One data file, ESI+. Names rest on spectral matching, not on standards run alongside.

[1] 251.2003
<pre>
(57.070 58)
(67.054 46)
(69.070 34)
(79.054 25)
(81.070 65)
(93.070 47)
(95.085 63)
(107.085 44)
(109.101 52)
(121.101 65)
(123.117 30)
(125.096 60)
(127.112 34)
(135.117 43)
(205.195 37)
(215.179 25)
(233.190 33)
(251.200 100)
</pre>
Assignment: Ion formula C16H27O2+; adduct and structure open. Estimated probability 1.00. It comes off at 6.4 min.
Assigned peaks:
- m/z 251.200 C16H27O2+ (precursor)
- m/z 233.190 C16H25O+ loss of H2O
- m/z 215.179 C16H23+ loss of 2 H2O
- m/z 205.195 C15H25+ loss of CH2O2
- m/z 135.117 C10H15+ loss of C6H12O2
- m/z 127.112 C8H15O+ loss of C8H12O
- m/z 125.096 C8H13O+ loss of C8H14O
- m/z 123.117 C9H15+ loss of C7H12O2
- m/z 121.101 C9H13+ loss of C7H14O2
- m/z 109.101 C8H13+ loss of C8H14O2
- m/z 107.085 C8H11+ loss of C8H16O2
- m/z 95.085 C7H11+ loss of C9H16O2
- m/z 93.070 C7H9+ loss of C9H18O2
- m/z 81.070 C6H9+ loss of C10H18O2
- m/z 79.054 C6H7+ loss of C10H20O2
- m/z 69.070 C5H9+ loss of C11H18O2
- m/z 67.054 C5H7+ loss of C11H20O2
- m/z 57.070 C4H9+ loss of C12H18O2

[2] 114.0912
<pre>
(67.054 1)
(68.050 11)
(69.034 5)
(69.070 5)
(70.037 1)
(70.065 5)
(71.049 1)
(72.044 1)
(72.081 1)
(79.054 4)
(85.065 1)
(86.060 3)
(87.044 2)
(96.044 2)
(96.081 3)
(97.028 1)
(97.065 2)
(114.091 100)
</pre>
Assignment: Ion formula C6H12NO+; adduct and structure open. Estimated probability 1.00. It comes off at 5.9 min.
Assigned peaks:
- m/z 114.091 C6H12NO+ (precursor)
- m/z 97.065 C6H9O+ loss of NH3
- m/z 96.081 C6H10N+ loss of H2O
- m/z 86.060 C4H8NO+ loss of C2H4
- m/z 85.065 C5H9O+ loss of CH3N
- m/z 79.054 C6H7+ loss of H2O + NH3
- m/z 72.081 C4H10N+ loss of C2H2O
- m/z 72.044 C3H6NO+ loss of C3H6
- m/z 71.049 C4H7O+ loss of C2H5N
- m/z 70.065 C4H8N+ loss of C2H4O
- m/z 69.070 C5H9+ loss of CH3NO
- m/z 69.034 C4H5O+ loss of C2H7N
- m/z 68.050 C4H6N+ loss of C2H6O
- m/z 67.054 C5H7+ loss of CH5NO

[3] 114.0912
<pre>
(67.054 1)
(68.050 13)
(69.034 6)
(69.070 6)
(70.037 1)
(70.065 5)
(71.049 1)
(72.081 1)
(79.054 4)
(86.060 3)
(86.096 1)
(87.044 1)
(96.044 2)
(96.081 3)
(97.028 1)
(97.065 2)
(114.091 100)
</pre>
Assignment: Ion formula C6H12NO+; adduct and structure open. Estimated probability 1.00. It comes off at 6.2 min.
Assigned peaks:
- m/z 114.091 C6H12NO+ (precursor)
- m/z 97.065 C6H9O+ loss of NH3
- m/z 96.081 C6H10N+ loss of H2O
- m/z 86.096 C5H12N+ loss of CO
- m/z 86.060 C4H8NO+ loss of C2H4
- m/z 79.054 C6H7+ loss of H2O + NH3
- m/z 72.081 C4H10N+ loss of C2H2O
- m/z 71.049 C4H7O+ loss of C2H5N
- m/z 70.065 C4H8N+ loss of C2H4O
- m/z 69.070 C5H9+ loss of CH3NO
- m/z 69.034 C4H5O+ loss of C2H7N
- m/z 68.050 C4H6N+ loss of C2H6O
- m/z 67.054 C5H7+ loss of CH5NO

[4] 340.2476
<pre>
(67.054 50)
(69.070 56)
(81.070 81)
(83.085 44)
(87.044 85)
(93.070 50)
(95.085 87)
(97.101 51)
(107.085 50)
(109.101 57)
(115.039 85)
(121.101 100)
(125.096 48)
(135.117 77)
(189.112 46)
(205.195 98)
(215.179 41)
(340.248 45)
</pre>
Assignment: Ion formula C19H34NO4+; adduct and structure open. Estimated probability 0.99. It comes off at 6.2 min.
Assigned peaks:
- m/z 340.248 C19H34NO4+ (precursor)
- m/z 215.179 C16H23+ loss of C3H11NO4
- m/z 205.195 C15H25+ loss of C4H9NO4
- m/z 189.112 C9H17O4+ loss of C10H17N
- m/z 135.117 C10H15+
- m/z 125.096 C8H13O+
- m/z 121.101 C9H13+
- m/z 115.039 C5H7O3+
- m/z 109.101 C8H13+
- m/z 107.085 C8H11+
- m/z 97.101 C7H13+
- m/z 95.085 C7H11+
- m/z 93.070 C7H9+
- m/z 87.044 C4H7O2+
- m/z 83.085 C6H11+
- m/z 81.070 C6H9+
- m/z 69.070 C5H9+
- m/z 67.054 C5H7+

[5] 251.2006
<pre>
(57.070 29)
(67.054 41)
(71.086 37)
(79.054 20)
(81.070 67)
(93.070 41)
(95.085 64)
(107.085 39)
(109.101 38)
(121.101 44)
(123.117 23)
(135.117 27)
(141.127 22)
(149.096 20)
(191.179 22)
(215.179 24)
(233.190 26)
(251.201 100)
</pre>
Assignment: Ion formula C16H27O2+; adduct and structure open. Likely class: Fatty Acyls. Estimated probability 1.00. It comes off at 6.0 min.
Assigned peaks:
- m/z 251.201 C16H27O2+ (precursor)
- m/z 233.190 C16H25O+ loss of H2O
- m/z 215.179 C16H23+ loss of 2 H2O
- m/z 191.179 C14H23+ loss of C2H4O2
- m/z 149.096 C10H13O+ loss of C6H14O
- m/z 141.127 C9H17O+ loss of C7H10O
- m/z 135.117 C10H15+ loss of C6H12O2
- m/z 123.117 C9H15+ loss of C7H12O2
- m/z 121.101 C9H13+ loss of C7H14O2
- m/z 109.101 C8H13+ loss of C8H14O2
- m/z 107.085 C8H11+ loss of C8H16O2
- m/z 95.085 C7H11+ loss of C9H16O2
- m/z 93.070 C7H9+ loss of C9H18O2
- m/z 81.070 C6H9+ loss of C10H18O2
- m/z 79.054 C6H7+ loss of C10H20O2
- m/z 71.086 C5H11+ loss of C11H16O2
- m/z 67.054 C5H7+ loss of C11H20O2
- m/z 57.070 C4H9+ loss of C12H18O2

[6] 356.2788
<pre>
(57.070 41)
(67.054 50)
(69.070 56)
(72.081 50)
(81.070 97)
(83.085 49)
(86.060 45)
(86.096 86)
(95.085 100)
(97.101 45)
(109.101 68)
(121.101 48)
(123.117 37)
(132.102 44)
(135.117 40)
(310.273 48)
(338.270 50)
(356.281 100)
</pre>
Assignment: Ion C20H38NO4+, likely [M+H]+ of C20H37NO4; structure open. Estimated probability 0.84. It comes off at 6.1 min.
Assigned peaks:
- m/z 356.281 C20H38NO4+ (precursor)
- m/z 338.270 C20H36NO3+ loss of H2O
- m/z 310.273 C19H36NO2+ loss of CH2O2
- m/z 135.117 C10H15+
- m/z 132.102 C6H14NO2+
- m/z 123.117 C9H15+
- m/z 121.101 C9H13+
- m/z 109.101 C8H13+
- m/z 97.101 C7H13+
- m/z 95.085 C7H11+
- m/z 86.096 C5H12N+
- m/z 86.060 C4H8NO+
- m/z 83.085 C6H11+
- m/z 81.070 C6H9+
- m/z 72.081 C4H10N+
- m/z 69.070 C5H9+
- m/z 67.054 C5H7+
- m/z 57.070 C4H9+

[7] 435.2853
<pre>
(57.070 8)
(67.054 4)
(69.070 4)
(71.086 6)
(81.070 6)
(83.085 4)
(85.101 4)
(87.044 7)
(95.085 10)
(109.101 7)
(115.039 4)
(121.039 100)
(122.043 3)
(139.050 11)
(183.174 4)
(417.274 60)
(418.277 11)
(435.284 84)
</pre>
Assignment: Formula only (level 4): ion C24H39N2O5+; adduct uncertain. It comes off at 6.3 min.
Assigned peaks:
- m/z 435.284 C24H39N2O5+ (precursor)
- m/z 417.274 C24H37N2O4+ loss of H2O
- m/z 183.174 C12H23O+
- m/z 139.050 C6H7N2O2+
- m/z 121.039 C6H5N2O+
- m/z 109.101 C8H13+
- m/z 95.085 C7H11+
- m/z 87.044 C4H7O2+
- m/z 85.101 C6H13+
- m/z 83.085 C6H11+
- m/z 81.070 C6H9+
- m/z 71.086 C5H11+
- m/z 69.070 C5H9+
- m/z 57.070 C4H9+

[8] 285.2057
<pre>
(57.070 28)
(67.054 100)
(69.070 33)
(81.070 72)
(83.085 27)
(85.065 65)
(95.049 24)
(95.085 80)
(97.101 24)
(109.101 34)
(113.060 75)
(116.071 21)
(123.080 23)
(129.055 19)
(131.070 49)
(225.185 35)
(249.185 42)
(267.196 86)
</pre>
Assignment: Ion C16H29O4+; neutral C16H28O4, RDBE 3; structure open. It comes off at 6.0 min.
Assigned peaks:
- m/z 267.196 C16H27O3+ loss of H2O
- m/z 249.185 C16H25O2+ loss of 2 H2O
- m/z 225.185 C14H25O2+ loss of C2H4O2
- m/z 131.070 C6H11O3+ loss of C10H18O
- m/z 129.055 C6H9O3+ loss of C10H20O
- m/z 123.080 C8H11O+ loss of C8H18O3
- m/z 113.060 C6H9O2+ loss of C10H20O2
- m/z 109.101 C8H13+ loss of C8H16O4
- m/z 97.101 C7H13+ loss of C9H16O4
- m/z 95.085 C7H11+ loss of C9H18O4
- m/z 95.049 C6H7O+ loss of C10H22O3
- m/z 85.065 C5H9O+
- m/z 83.085 C6H11+
- m/z 81.070 C6H9+
- m/z 69.070 C5H9+
- m/z 67.054 C5H7+
- m/z 57.070 C4H9+

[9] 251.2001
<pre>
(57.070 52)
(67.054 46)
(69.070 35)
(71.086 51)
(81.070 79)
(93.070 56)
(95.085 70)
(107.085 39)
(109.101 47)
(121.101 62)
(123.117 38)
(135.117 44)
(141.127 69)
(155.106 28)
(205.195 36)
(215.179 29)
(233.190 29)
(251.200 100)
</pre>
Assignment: Ion formula C16H27O2+; adduct and structure open. Estimated probability 1.00. It comes off at 6.5 min.
Assigned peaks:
- m/z 251.200 C16H27O2+ (precursor)
- m/z 233.190 C16H25O+ loss of H2O
- m/z 215.179 C16H23+ loss of 2 H2O
- m/z 205.195 C15H25+ loss of CH2O2
- m/z 155.106 C9H15O2+ loss of C7H12
- m/z 141.127 C9H17O+ loss of C7H10O
- m/z 135.117 C10H15+ loss of C6H12O2
- m/z 123.117 C9H15+ loss of C7H12O2
- m/z 121.101 C9H13+ loss of C7H14O2
- m/z 109.101 C8H13+ loss of C8H14O2
- m/z 107.085 C8H11+ loss of C8H16O2
- m/z 95.085 C7H11+ loss of C9H16O2
- m/z 93.070 C7H9+ loss of C9H18O2
- m/z 81.070 C6H9+ loss of C10H18O2
- m/z 71.086 C5H11+ loss of C11H16O2
- m/z 69.070 C5H9+ loss of C11H18O2
- m/z 67.054 C5H7+ loss of C11H20O2
- m/z 57.070 C4H9+ loss of C12H18O2

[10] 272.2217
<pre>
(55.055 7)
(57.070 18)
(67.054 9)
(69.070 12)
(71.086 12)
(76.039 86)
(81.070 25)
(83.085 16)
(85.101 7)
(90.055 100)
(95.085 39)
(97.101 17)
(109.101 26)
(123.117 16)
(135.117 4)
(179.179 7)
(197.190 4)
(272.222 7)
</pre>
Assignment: Ion C15H30NO3+, likely [M+H]+ of C15H29NO3; structure open. Likely class: Carboxylic acids and derivatives. Estimated probability 0.98. It comes off at 6.3 min.
Assigned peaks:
- m/z 272.222 C15H30NO3+ (precursor)
- m/z 179.179 C13H23+ loss of C2H7NO3
- m/z 123.117 C9H15+ loss of C6H15NO3
- m/z 109.101 C8H13+ loss of C7H17NO3
- m/z 97.101 C7H13+ loss of C8H17NO3
- m/z 95.085 C7H11+ loss of C8H19NO3
- m/z 90.055 C3H8NO2+ loss of C12H22O
- m/z 85.101 C6H13+ loss of C9H17NO3
- m/z 83.085 C6H11+ loss of C9H19NO3
- m/z 81.070 C6H9+ loss of C9H21NO3
- m/z 76.039 C2H6NO2+ loss of C13H24O
- m/z 71.086 C5H11+
- m/z 69.070 C5H9+
- m/z 67.054 C5H7+
- m/z 57.070 C4H9+
- m/z 55.055 C4H7+

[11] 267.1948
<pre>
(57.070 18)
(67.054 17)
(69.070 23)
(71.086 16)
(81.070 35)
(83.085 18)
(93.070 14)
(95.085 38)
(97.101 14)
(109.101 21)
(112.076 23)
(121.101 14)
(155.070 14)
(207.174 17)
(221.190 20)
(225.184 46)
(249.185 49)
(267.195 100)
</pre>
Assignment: Ion formula C16H27O3+; adduct and structure open. Estimated probability 0.99. Co-elutes with scan 8, which gives this ion as a fragment: possibly formed in the source. It comes off at 6.0 min.
Assigned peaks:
- m/z 267.195 C16H27O3+ (precursor)
- m/z 249.185 C16H25O2+ loss of H2O
- m/z 225.184 C14H25O2+ loss of C2H2O
- m/z 221.190 C15H25O+ loss of CH2O2
- m/z 207.174 C14H23O+ loss of C2H4O2
- m/z 155.070 C8H11O3+ loss of C8H16
- m/z 121.101 C9H13+ loss of C7H14O3
- m/z 109.101 C8H13+ loss of C8H14O3
- m/z 97.101 C7H13+ loss of C9H14O3
- m/z 95.085 C7H11+ loss of C9H16O3
- m/z 93.070 C7H9+ loss of C9H18O3
- m/z 83.085 C6H11+ loss of C10H16O3
- m/z 81.070 C6H9+ loss of C10H18O3
- m/z 71.086 C5H11+ loss of C11H16O3
- m/z 69.070 C5H9+ loss of C11H18O3
- m/z 67.054 C5H7+
- m/z 57.070 C4H9+

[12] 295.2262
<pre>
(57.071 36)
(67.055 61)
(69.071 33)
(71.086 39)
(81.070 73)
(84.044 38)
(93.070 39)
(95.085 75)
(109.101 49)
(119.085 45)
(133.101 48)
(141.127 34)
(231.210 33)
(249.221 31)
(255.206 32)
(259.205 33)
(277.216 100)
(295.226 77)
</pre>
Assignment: Ion formula C18H31O3+; adduct and structure open. Estimated probability 0.99. It comes off at 6.0 min.
Assigned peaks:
- m/z 295.226 C18H31O3+ (precursor)
- m/z 277.216 C18H29O2+ loss of H2O
- m/z 259.205 C18H27O+ loss of 2 H2O
- m/z 249.221 C17H29O+ loss of CH2O2
- m/z 231.210 C17H27+ loss of CH2O2 + H2O
- m/z 141.127 C9H17O+ loss of C9H14O2
- m/z 133.101 C10H13+ loss of C8H18O3
- m/z 119.085 C9H11+ loss of C9H20O3
- m/z 109.101 C8H13+ loss of C10H18O3
- m/z 95.085 C7H11+
- m/z 93.070 C7H9+
- m/z 81.070 C6H9+
- m/z 71.086 C5H11+
- m/z 69.071 C5H9+
- m/z 67.055 C5H7+
- m/z 57.071 C4H9+

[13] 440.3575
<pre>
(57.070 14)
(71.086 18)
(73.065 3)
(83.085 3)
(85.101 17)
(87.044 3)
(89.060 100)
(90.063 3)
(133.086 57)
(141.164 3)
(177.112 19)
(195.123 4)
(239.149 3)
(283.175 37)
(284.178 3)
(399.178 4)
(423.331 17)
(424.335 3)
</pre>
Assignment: Ion C22H50NO7+, likely [M+NH4]+ of C22H46O7; structure open. Likely class: Organooxygen compounds. Estimated probability 0.98. It comes off at 6.5 min.
Assigned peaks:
- m/z 423.331 C22H47O7+ loss of NH3
- m/z 283.175 C12H27O7+ loss of C10H23N
- m/z 177.112 C8H17O4+
- m/z 133.086 C6H13O3+
- m/z 89.060 C4H9O2+
- m/z 85.101 C6H13+
- m/z 71.086 C5H11+
- m/z 57.070 C4H9+
Structure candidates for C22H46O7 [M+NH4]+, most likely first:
- 45% CCCCCCCCCCOCCOCCOCCOCCOCCOCCO
- 6% CC(C)CCCCCCCOCCOCCOCCOCCOCCOCCO
- 49% other

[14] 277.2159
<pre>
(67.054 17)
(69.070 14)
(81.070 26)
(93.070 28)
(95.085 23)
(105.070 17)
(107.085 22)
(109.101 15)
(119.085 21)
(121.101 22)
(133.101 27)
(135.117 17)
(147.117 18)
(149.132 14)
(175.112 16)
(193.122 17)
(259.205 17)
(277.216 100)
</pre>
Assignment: Ion formula C18H29O2+; adduct and structure open. Estimated probability 1.00. It comes off at 5.9 min.
Assigned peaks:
- m/z 277.216 C18H29O2+ (precursor)
- m/z 259.205 C18H27O+ loss of H2O
- m/z 193.122 C12H17O2+ loss of C6H12
- m/z 175.112 C12H15O+ loss of C6H14O
- m/z 149.132 C11H17+ loss of C7H12O2
- m/z 147.117 C11H15+ loss of C7H14O2
- m/z 135.117 C10H15+ loss of C8H14O2
- m/z 133.101 C10H13+ loss of C8H16O2
- m/z 121.101 C9H13+ loss of C9H16O2
- m/z 119.085 C9H11+ loss of C9H18O2
- m/z 109.101 C8H13+ loss of C10H16O2
- m/z 107.085 C8H11+ loss of C10H18O2
- m/z 105.070 C8H9+ loss of C10H20O2
- m/z 95.085 C7H11+ loss of C11H18O2
- m/z 93.070 C7H9+ loss of C11H20O2
- m/z 81.070 C6H9+ loss of C12H20O2
- m/z 69.070 C5H9+
- m/z 67.054 C5H7+

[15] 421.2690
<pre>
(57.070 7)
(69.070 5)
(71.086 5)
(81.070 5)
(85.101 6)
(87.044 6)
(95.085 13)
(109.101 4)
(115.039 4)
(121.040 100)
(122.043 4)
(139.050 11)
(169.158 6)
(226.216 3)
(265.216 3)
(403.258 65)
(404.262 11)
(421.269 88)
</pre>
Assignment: Precursor ion composition C23H37N2O5+; no structure assigned. It comes off at 6.0 min.
Assigned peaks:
- m/z 421.269 C23H37N2O5+ (precursor)
- m/z 403.258 C23H35N2O4+ loss of H2O
- m/z 169.158 C11H21O+
- m/z 139.050 C6H7N2O2+
- m/z 121.040 C6H5N2O+
- m/z 115.039 C5H7O3+
- m/z 109.101 C8H13+
- m/z 95.085 C7H11+
- m/z 87.044 C4H7O2+
- m/z 85.101 C6H13+
- m/z 81.070 C6H9+
- m/z 71.086 C5H11+
- m/z 69.070 C5H9+
- m/z 57.070 C4H9+

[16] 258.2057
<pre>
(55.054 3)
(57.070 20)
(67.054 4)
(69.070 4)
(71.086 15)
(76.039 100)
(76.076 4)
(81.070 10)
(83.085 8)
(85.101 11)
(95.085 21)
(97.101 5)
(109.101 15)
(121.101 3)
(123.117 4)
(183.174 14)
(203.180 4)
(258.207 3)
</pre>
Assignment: [M+H]+ of N-Lauroylglycine (C14H27NO3); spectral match. CCCCCCCCCCCC(=O)NCC(=O)O Chain isomers are possible. Compound class: Organic acids and derivatives / Carboxylic acids and derivatives. It comes off at 6.0 min.
Assigned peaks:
- m/z 258.207 C14H28NO3+ (precursor)
- m/z 123.117 C9H15+ loss of C5H13NO3
- m/z 109.101 C8H13+ loss of C6H15NO3
- m/z 97.101 C7H13+ loss of C7H15NO3
- m/z 95.085 C7H11+ loss of C7H17NO3
- m/z 85.101 C6H13+ loss of C8H15NO3
- m/z 83.085 C6H11+ loss of C8H17NO3
- m/z 81.070 C6H9+ loss of C8H19NO3
- m/z 76.039 C2H6NO2+ loss of C12H22O
- m/z 71.086 C5H11+ loss of C9H17NO3
- m/z 69.070 C5H9+ loss of C9H19NO3
- m/z 67.054 C5H7+ loss of C9H21NO3
- m/z 57.070 C4H9+
- m/z 55.054 C4H7+

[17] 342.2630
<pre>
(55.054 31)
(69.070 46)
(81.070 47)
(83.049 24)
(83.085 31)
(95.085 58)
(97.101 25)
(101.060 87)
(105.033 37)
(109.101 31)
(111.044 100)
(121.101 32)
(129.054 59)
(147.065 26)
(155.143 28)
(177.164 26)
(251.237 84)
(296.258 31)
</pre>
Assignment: Ion formula C19H36NO4+; adduct and structure open. Estimated probability 0.99. It comes off at 6.0 min.
Assigned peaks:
- m/z 296.258 C18H34NO2+ loss of CH2O2
- m/z 251.237 C17H31O+ loss of C2H5NO3
- m/z 177.164 C13H21+ loss of C6H15NO4
- m/z 155.143 C10H19O+ loss of C9H17NO3
- m/z 147.065 C6H11O4+ loss of C13H25N
- m/z 129.054 C6H9O3+
- m/z 121.101 C9H13+
- m/z 111.044 C6H7O2+
- m/z 109.101 C8H13+
- m/z 105.033 C7H5O+
- m/z 101.060 C5H9O2+
- m/z 97.101 C7H13+
- m/z 95.085 C7H11+
- m/z 83.085 C6H11+
- m/z 83.049 C5H7O+
- m/z 81.070 C6H9+
- m/z 69.070 C5H9+
- m/z 55.054 C4H7+

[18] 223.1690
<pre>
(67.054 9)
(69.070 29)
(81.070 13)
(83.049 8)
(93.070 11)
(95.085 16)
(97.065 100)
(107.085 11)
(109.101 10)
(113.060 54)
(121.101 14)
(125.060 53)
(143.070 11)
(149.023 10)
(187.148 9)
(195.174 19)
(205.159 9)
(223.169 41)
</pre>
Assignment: Ion formula C14H23O2+; adduct and structure open. Estimated probability 0.98. It comes off at 6.0 min.
Assigned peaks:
- m/z 223.169 C14H23O2+ (precursor)
- m/z 205.159 C14H21O+ loss of H2O
- m/z 195.174 C13H23O+ loss of CO
- m/z 187.148 C14H19+ loss of 2 H2O
- m/z 125.060 C7H9O2+ loss of C7H14
- m/z 121.101 C9H13+ loss of C5H10O2
- m/z 113.060 C6H9O2+ loss of C8H14
- m/z 109.101 C8H13+ loss of C6H10O2
- m/z 107.085 C8H11+ loss of C6H12O2
- m/z 97.065 C6H9O+ loss of C8H14O
- m/z 95.085 C7H11+ loss of C7H12O2
- m/z 93.070 C7H9+ loss of C7H14O2
- m/z 83.049 C5H7O+ loss of C9H16O
- m/z 81.070 C6H9+ loss of C8H14O2
- m/z 69.070 C5H9+ loss of C9H14O2
- m/z 67.054 C5H7+ loss of C9H16O2

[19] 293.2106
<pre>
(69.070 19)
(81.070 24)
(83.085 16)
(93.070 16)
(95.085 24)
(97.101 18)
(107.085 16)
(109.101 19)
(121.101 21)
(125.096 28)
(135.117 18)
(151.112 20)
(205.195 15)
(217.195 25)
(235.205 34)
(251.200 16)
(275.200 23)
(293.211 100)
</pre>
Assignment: Ion formula C18H29O3+; adduct and structure open. Estimated probability 1.00. It comes off at 6.4 min.
Assigned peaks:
- m/z 293.211 C18H29O3+ (precursor)
- m/z 275.200 C18H27O2+ loss of H2O
- m/z 251.200 C16H27O2+ loss of C2H2O
- m/z 235.205 C16H27O+ loss of C2H2O2
- m/z 217.195 C16H25+ loss of C2H4O3
- m/z 205.195 C15H25+ loss of C3H4O3
- m/z 151.112 C10H15O+ loss of C8H14O2
- m/z 135.117 C10H15+ loss of C8H14O3
- m/z 125.096 C8H13O+ loss of C10H16O2
- m/z 121.101 C9H13+ loss of C9H16O3
- m/z 109.101 C8H13+ loss of C10H16O3
- m/z 107.085 C8H11+ loss of C10H18O3
- m/z 97.101 C7H13+ loss of C11H16O3
- m/z 95.085 C7H11+ loss of C11H18O3
- m/z 93.070 C7H9+
- m/z 83.085 C6H11+
- m/z 81.070 C6H9+
- m/z 69.070 C5H9+

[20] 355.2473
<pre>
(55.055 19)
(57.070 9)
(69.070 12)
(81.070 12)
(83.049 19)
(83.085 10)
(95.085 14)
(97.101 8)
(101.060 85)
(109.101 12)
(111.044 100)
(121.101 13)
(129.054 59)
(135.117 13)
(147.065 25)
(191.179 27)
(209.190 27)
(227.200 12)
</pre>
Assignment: Ion formula C20H35O5+; adduct and structure open. Estimated probability 0.98. It comes off at 6.3 min.
Assigned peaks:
- m/z 227.200 C14H27O2+ loss of C6H8O3
- m/z 209.190 C14H25O+ loss of C6H10O4
- m/z 191.179 C14H23+ loss of C6H12O5
- m/z 147.065 C6H11O4+
- m/z 135.117 C10H15+
- m/z 129.054 C6H9O3+
- m/z 121.101 C9H13+
- m/z 111.044 C6H7O2+
- m/z 109.101 C8H13+
- m/z 101.060 C5H9O2+
- m/z 97.101 C7H13+
- m/z 95.085 C7H11+
- m/z 83.085 C6H11+
- m/z 83.049 C5H7O+
- m/z 81.070 C6H9+
- m/z 69.070 C5H9+
- m/z 57.070 C4H9+
- m/z 55.055 C4H7+

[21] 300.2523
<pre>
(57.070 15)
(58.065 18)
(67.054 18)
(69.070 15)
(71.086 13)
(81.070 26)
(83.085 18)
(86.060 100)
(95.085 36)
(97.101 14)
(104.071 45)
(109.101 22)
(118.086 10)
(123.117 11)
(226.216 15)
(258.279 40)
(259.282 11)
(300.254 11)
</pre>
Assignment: Ion formula C17H34NO3+; adduct and structure open. Estimated probability 0.98. It comes off at 6.4 min.
Assigned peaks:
- m/z 300.254 C17H34NO3+ (precursor)
- m/z 226.216 C14H28NO+ loss of C3H6O2
- m/z 123.117 C9H15+ loss of C8H19NO3
- m/z 118.086 C5H12NO2+ loss of C12H22O
- m/z 109.101 C8H13+ loss of C9H21NO3
- m/z 104.071 C4H10NO2+ loss of C13H24O
- m/z 97.101 C7H13+
- m/z 95.085 C7H11+
- m/z 86.060 C4H8NO+
- m/z 83.085 C6H11+
- m/z 81.070 C6H9+
- m/z 71.086 C5H11+
- m/z 69.070 C5H9+
- m/z 67.054 C5H7+
- m/z 58.065 C3H8N+
- m/z 57.070 C4H9+

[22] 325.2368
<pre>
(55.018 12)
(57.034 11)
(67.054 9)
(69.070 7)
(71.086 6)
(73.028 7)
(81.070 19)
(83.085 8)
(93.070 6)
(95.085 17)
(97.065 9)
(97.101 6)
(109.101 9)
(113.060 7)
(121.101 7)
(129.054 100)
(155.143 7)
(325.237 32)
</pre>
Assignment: Ion formula C19H33O4+; adduct and structure open. Estimated probability 0.92. It comes off at 6.4 min.
Assigned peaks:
- m/z 325.237 C19H33O4+ (precursor)
- m/z 155.143 C10H19O+ loss of C9H14O3
- m/z 129.054 C6H9O3+ loss of C13H24O
- m/z 121.101 C9H13+
- m/z 113.060 C6H9O2+
- m/z 109.101 C8H13+
- m/z 97.101 C7H13+
- m/z 97.065 C6H9O+
- m/z 95.085 C7H11+
- m/z 93.070 C7H9+
- m/z 83.085 C6H11+
- m/z 81.070 C6H9+
- m/z 73.028 C3H5O2+
- m/z 71.086 C5H11+
- m/z 69.070 C5H9+
- m/z 67.054 C5H7+
- m/z 57.034 C3H5O+
- m/z 55.018 C3H3O+

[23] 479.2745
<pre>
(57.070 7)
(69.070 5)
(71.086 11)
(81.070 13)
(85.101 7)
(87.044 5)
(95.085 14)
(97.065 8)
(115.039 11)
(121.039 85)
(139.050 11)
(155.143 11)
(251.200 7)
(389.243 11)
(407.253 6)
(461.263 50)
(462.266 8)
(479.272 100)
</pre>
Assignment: Best formula C25H38N2O7 as [M+H]+; not identified further. It comes off at 5.9 min.
Assigned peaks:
- m/z 479.272 C25H39N2O7+ (precursor)
- m/z 461.263 C25H37N2O6+ loss of H2O
- m/z 407.253 C22H35N2O5+ loss of C3H4O2
- m/z 389.243 C22H33N2O4+ loss of C3H6O3
- m/z 251.200 C16H27O2+
- m/z 155.143 C10H19O+
- m/z 139.050 C6H7N2O2+
- m/z 121.039 C6H5N2O+
- m/z 115.039 C5H7O3+
- m/z 97.065 C6H9O+
- m/z 95.085 C7H11+
- m/z 87.044 C4H7O2+
- m/z 85.101 C6H13+
- m/z 81.070 C6H9+
- m/z 71.086 C5H11+
- m/z 69.070 C5H9+
- m/z 57.070 C4H9+

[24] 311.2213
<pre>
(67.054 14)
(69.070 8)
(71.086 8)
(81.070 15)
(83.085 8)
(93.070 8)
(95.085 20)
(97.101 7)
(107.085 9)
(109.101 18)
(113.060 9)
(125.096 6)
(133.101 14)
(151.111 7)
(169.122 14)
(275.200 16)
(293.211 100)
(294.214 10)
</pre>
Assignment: Ion formula C18H31O4+; adduct and structure open. Estimated probability 1.00. It comes off at 6.0 min.
Assigned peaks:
- m/z 293.211 C18H29O3+ loss of H2O
- m/z 275.200 C18H27O2+ loss of 2 H2O
- m/z 169.122 C10H17O2+ loss of C8H14O2
- m/z 151.111 C10H15O+ loss of C8H16O3
- m/z 133.101 C10H13+ loss of C8H18O4
- m/z 125.096 C8H13O+ loss of C10H18O3
- m/z 113.060 C6H9O2+ loss of C12H22O2
- m/z 109.101 C8H13+
- m/z 107.085 C8H11+
- m/z 97.101 C7H13+
- m/z 95.085 C7H11+
- m/z 93.070 C7H9+
- m/z 83.085 C6H11+
- m/z 81.070 C6H9+
- m/z 71.086 C5H11+
- m/z 69.070 C5H9+
- m/z 67.054 C5H7+

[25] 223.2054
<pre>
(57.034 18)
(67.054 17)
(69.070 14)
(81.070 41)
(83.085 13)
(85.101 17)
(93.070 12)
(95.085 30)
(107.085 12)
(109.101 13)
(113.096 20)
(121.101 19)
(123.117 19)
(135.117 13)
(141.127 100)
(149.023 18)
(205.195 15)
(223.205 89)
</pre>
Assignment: Ion formula C15H27O+; adduct and structure open. Estimated probability 1.00. It comes off at 6.3 min.
Assigned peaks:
- m/z 223.205 C15H27O+ (precursor)
- m/z 205.195 C15H25+ loss of H2O
- m/z 141.127 C9H17O+ loss of C6H10
- m/z 135.117 C10H15+ loss of C5H12O
- m/z 123.117 C9H15+ loss of C6H12O
- m/z 121.101 C9H13+ loss of C6H14O
- m/z 113.096 C7H13O+ loss of C8H14
- m/z 109.101 C8H13+ loss of C7H14O
- m/z 107.085 C8H11+ loss of C7H16O
- m/z 95.085 C7H11+ loss of C8H16O
- m/z 93.070 C7H9+ loss of C8H18O
- m/z 85.101 C6H13+ loss of C9H14O
- m/z 83.085 C6H11+ loss of C9H16O
- m/z 81.070 C6H9+ loss of C9H18O
- m/z 69.070 C5H9+ loss of C10H18O
- m/z 67.054 C5H7+ loss of C10H20O
- m/z 57.034 C3H5O+ loss of C12H22

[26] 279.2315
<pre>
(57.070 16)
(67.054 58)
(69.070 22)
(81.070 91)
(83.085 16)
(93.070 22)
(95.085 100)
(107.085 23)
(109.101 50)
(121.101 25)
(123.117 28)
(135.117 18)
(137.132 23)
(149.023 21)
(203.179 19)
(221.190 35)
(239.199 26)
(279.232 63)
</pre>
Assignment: Ion formula C18H31O2+; adduct and structure open. Likely class: Fatty Acyls. Estimated probability 1.00. It comes off at 6.5 min.
Assigned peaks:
- m/z 279.232 C18H31O2+ (precursor)
- m/z 221.190 C15H25O+ loss of C3H6O
- m/z 203.179 C15H23+ loss of C3H8O2
- m/z 137.132 C10H17+ loss of C8H14O2
- m/z 135.117 C10H15+ loss of C8H16O2
- m/z 123.117 C9H15+ loss of C9H16O2
- m/z 121.101 C9H13+ loss of C9H18O2
- m/z 109.101 C8H13+ loss of C10H18O2
- m/z 107.085 C8H11+ loss of C10H20O2
- m/z 95.085 C7H11+ loss of C11H20O2
- m/z 93.070 C7H9+ loss of C11H22O2
- m/z 83.085 C6H11+ loss of C12H20O2
- m/z 81.070 C6H9+ loss of C12H22O2
- m/z 69.070 C5H9+
- m/z 67.054 C5H7+
- m/z 57.070 C4H9+

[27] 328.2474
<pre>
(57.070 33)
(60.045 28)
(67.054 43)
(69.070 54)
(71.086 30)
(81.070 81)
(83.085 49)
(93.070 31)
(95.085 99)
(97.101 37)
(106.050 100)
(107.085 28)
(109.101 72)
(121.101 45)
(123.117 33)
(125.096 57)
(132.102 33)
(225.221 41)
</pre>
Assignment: Ion formula C18H34NO4+; adduct and structure open. Estimated probability 0.99. It comes off at 6.4 min.
Assigned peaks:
- m/z 225.221 C15H29O+ loss of C3H5NO3
- m/z 132.102 C6H14NO2+ loss of C12H20O2
- m/z 125.096 C8H13O+
- m/z 123.117 C9H15+
- m/z 121.101 C9H13+
- m/z 109.101 C8H13+
- m/z 107.085 C8H11+
- m/z 106.050 C3H8NO3+
- m/z 97.101 C7H13+
- m/z 95.085 C7H11+
- m/z 93.070 C7H9+
- m/z 83.085 C6H11+
- m/z 81.070 C6H9+
- m/z 71.086 C5H11+
- m/z 69.070 C5H9+
- m/z 67.054 C5H7+
- m/z 60.045 C2H6NO+
- m/z 57.070 C4H9+

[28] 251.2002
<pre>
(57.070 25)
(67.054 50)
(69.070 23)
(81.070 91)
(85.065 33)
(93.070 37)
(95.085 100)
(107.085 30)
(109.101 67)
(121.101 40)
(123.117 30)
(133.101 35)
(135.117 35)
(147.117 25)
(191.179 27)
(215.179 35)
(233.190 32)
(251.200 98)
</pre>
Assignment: Ion formula C16H27O2+; adduct and structure open. Likely class: Fatty Acyls. Estimated probability 1.00. It comes off at 6.2 min.
Assigned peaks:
- m/z 251.200 C16H27O2+ (precursor)
- m/z 233.190 C16H25O+ loss of H2O
- m/z 215.179 C16H23+ loss of 2 H2O
- m/z 191.179 C14H23+ loss of C2H4O2
- m/z 147.117 C11H15+ loss of C5H12O2
- m/z 135.117 C10H15+ loss of C6H12O2
- m/z 133.101 C10H13+ loss of C6H14O2
- m/z 123.117 C9H15+ loss of C7H12O2
- m/z 121.101 C9H13+ loss of C7H14O2
- m/z 109.101 C8H13+ loss of C8H14O2
- m/z 107.085 C8H11+ loss of C8H16O2
- m/z 95.085 C7H11+ loss of C9H16O2
- m/z 93.070 C7H9+ loss of C9H18O2
- m/z 85.065 C5H9O+ loss of C11H18O
- m/z 81.070 C6H9+ loss of C10H18O2
- m/z 69.070 C5H9+ loss of C11H18O2
- m/z 67.054 C5H7+ loss of C11H20O2
- m/z 57.070 C4H9+ loss of C12H18O2

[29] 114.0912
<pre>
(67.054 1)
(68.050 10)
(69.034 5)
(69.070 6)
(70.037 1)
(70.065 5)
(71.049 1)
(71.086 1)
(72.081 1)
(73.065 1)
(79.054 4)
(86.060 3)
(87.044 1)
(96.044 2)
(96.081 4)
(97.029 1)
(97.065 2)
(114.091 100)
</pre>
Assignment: Ion formula C6H12NO+; adduct and structure open. Estimated probability 1.00. It comes off at 6.5 min.
Assigned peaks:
- m/z 114.091 C6H12NO+ (precursor)
- m/z 97.065 C6H9O+ loss of NH3
- m/z 96.081 C6H10N+ loss of H2O
- m/z 86.060 C4H8NO+ loss of C2H4
- m/z 79.054 C6H7+ loss of H2O + NH3
- m/z 73.065 C4H9O+ loss of C2H3N
- m/z 72.081 C4H10N+ loss of C2H2O
- m/z 71.086 C5H11+ loss of HNCO
- m/z 71.049 C4H7O+ loss of C2H5N
- m/z 70.065 C4H8N+ loss of C2H4O
- m/z 69.070 C5H9+ loss of CH3NO
- m/z 69.034 C4H5O+ loss of C2H7N
- m/z 68.050 C4H6N+ loss of C2H6O
- m/z 67.054 C5H7+ loss of CH5NO

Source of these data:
Source given for the study: built environment
Instrument: Q Exactive
Study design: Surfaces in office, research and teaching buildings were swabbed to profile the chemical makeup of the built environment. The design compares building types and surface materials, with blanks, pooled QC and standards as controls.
Extract: 50% ethanol
Setting: research building
Method: C18 positive ESI Q Exactive Plus
Material: metal surface swab
Surface location: door_handle_lab
Project: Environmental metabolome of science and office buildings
Keywords: built environment
